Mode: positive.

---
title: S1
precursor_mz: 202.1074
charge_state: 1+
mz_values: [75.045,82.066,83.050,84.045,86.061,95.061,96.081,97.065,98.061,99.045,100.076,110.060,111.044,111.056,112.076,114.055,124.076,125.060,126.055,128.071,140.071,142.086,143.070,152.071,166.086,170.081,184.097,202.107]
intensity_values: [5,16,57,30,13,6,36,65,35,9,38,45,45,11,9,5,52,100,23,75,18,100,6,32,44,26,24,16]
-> The ion is C9H16NO4+. Possibly formed in the source. Retention time: 2.2 min.

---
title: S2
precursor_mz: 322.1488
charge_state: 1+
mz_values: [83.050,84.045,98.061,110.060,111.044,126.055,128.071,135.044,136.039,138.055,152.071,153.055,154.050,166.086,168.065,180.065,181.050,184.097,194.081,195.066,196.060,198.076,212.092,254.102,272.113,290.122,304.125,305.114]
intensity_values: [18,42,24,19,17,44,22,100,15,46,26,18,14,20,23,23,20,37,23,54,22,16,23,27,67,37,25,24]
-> Fragment formulas: 272.113 C12H18NO6+, 195.066 C10H11O4+, 138.055 C7H8NO2+, 135.044 C8H7O2+. Ion C13H24NO8+, likely [M+H]+ of C13H23NO8; structure open. Retention time: 2.2 min.

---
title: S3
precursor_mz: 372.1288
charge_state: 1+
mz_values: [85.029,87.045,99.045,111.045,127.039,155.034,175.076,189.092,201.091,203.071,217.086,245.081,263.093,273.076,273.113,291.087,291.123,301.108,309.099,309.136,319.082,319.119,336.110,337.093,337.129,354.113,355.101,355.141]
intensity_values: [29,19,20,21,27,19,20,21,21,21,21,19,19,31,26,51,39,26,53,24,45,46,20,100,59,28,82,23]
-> The ion is C16H22NO9+. Retention time: 2.2 min.

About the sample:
Source given for the study: environmental samples
Instrument: Q Exactive
Preparation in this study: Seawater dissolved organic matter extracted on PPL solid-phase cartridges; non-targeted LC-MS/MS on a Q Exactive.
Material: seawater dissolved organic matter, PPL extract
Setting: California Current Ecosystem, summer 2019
Extract: PPL solid-phase extraction
Project: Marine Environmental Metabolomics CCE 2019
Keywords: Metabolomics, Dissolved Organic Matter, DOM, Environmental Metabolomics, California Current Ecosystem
